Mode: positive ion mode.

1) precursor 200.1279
69.0703 11 C5H9+
70.0655 100 C4H8N+
72.0811 17 C4H10N+
74.0967 8 C4H12N+
84.0446 11 C4H6NO+
84.0809 27 C5H10N+
86.0965 60 C5H12N+
98.0965 21 C6H12N+
128.1068 8 C7H14NO+ (C3H4O2 lost)
128.9507 7
156.0766 7
173.1285 12
175.1190 9
200.1280 79 C10H18NO3+ (precursor)
ID: Ion formula C10H18NO3+; adduct and structure open. Confidence 0.98. Elutes at 0.4 min.

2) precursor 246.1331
72.0811 27 C4H10N+
84.0445 16 C4H6NO+
86.0966 64 C5H12N+
87.0316 11
118.0863 17 C5H12NO2+
131.0577 24
182.1172 19 C10H16NO2+ (CH2O2 + H2O lost)
183.1125 30
200.1281 100 C10H18NO3+ (CH2O2 lost)
201.1317 11
218.1388 14 C10H20NO4+ (CO lost)
228.1212 32
229.1178 18
246.1334 38 C11H20NO5+ (precursor)
ID: Ion formula C11H20NO5+; adduct and structure open. Likely class: Carboxylic acids and derivatives. Confidence 0.95. Elutes at 0.4 min.

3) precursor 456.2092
70.0655 69 C4H8N+
72.0810 28 C4H10N+
84.0808 23 C5H10N+
86.0966 75 C5H12N+
97.0285 24 C5H5O2+
110.0713 73
132.1019 55 C6H14NO2+
136.0756 37 C8H10NO+
137.0458 48
210.1128 23 C11H16NO3+
230.1387 31 C11H20NO4+
239.1365 100
258.1335 71 C12H20NO5+
276.1438 98 C12H22NO6+
ID: Ion C18H34NO12+, likely [M+H]+ of C18H33NO12; structure open. Confidence 0.96. Elutes at 0.5 min.

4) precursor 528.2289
57.0340 9 C3H5O+
73.0287 30 C3H5O2+
86.0966 21 C5H12N+
97.0285 24 C5H5O2+
115.0390 17 C5H7O3+
132.1019 18 C6H14NO2+
137.0459 6
152.0567 7
159.0280 5 C6H7O5+
200.1281 28 C10H18NO3+
218.1388 13 C10H20NO4+
228.1233 15 C11H18NO4+
246.1335 100 C11H20NO5+
247.1366 11
ID: Ion formula C21H38NO14+; adduct and structure open. Confidence 0.90. Elutes at 0.4 min.

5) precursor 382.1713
72.0811 11 C4H10N+
73.0287 14 C3H5O2+
86.0965 23 C5H12N+
110.0713 28
118.0862 6 C5H12NO2+
130.0862 7 C6H12NO2+
132.1019 20 C6H14NO2+
156.0769 8
186.1125 33 C9H16NO3+
204.1231 13 C9H18NO4+
214.1074 14 C10H16NO4+
232.1180 100 C10H18NO5+
233.1212 13
364.1602 16 C15H26NO9+ (H2O lost)
ID: Ion C15H28NO10+, likely [M+H]+ of C15H27NO10; structure open. Likely class: Carboxylic acids and derivatives. Confidence 0.98. Elutes at 0.4 min.

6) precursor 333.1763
60.0449 28 C2H6NO+
72.0811 63 C4H10N+
74.0604 31 C3H8NO+
86.0966 100 C5H12N+
87.0554 22 C3H7N2O+
118.0863 27 C5H12NO2+
171.0766 28 C7H11N2O3+
173.1286 79 C8H17N2O2+
183.1129 27 C9H15N2O2+
189.0871 40 C7H13N2O4+
200.1393 59 C9H18N3O2+
201.1235 71 C9H17N2O3+
216.0983 23 C8H14N3O4+
217.0824 37 C8H13N2O5+
ID: Ion C13H25N4O6+, likely [M+H]+ of C13H24N4O6; structure open. Confidence 0.99. Elutes at 0.4 min.

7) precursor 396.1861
57.0340 5 C3H5O+
73.0287 15 C3H5O2+
86.0965 19 C5H12N+
132.1019 12 C6H14NO2+
182.1176 5 C10H16NO2+
200.1281 38 C10H18NO3+
201.1316 5
210.1125 5 C11H16NO3+
218.1388 14 C10H20NO4+
228.1230 16 C11H18NO4+
246.1335 100 C11H20NO5+
247.1368 13
332.1700 6 C15H26NO7+ (CH2O2 + H2O lost)
378.1760 13 C16H28NO9+ (H2O lost)
ID: Ion C16H30NO10+, likely [M+H]+ of C16H29NO10; structure open. Confidence 0.80. Elutes at 0.4 min.

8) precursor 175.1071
60.0561 6
70.0655 10 C4H8N+
72.0811 100 C4H10N+ valine immonium
73.0844 4
86.0965 5 C5H12N+ (C2H3NO3 lost)
87.0997 5
98.0600 4 C5H8NO+ (C2H7NO2 lost)
115.0866 8 C5H11N2O+ (C2H4O2 lost)
116.0706 10 C5H10NO2+ (piece *NC(C(=O)O)C(C)C)
118.0862 73 C5H12NO2+ (piece *NC(C(=O)O)C(C)C)
119.0897 5
129.1022 82 C6H13N2O+ (CH2O2 lost)
130.1059 6
157.0972 7 C7H13N2O2+ (H2O lost)
ID: [M+H]+, C7H14N2O3, CC(C)C(NC(=O)CN)C(=O)O, Gly-Val [level 2]. Elutes at 0.4 min.

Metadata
Organism: Mus musculus
Instrument: Q Exactive
Preparation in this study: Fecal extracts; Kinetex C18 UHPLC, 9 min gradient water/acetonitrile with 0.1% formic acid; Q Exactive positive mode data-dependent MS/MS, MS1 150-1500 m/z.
Material: feces
Method: C18 UHPLC, Q Exactive, positive mode
Strain: C57BL/6N
Dataset: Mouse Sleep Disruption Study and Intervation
Keywords: Sleep Disruption
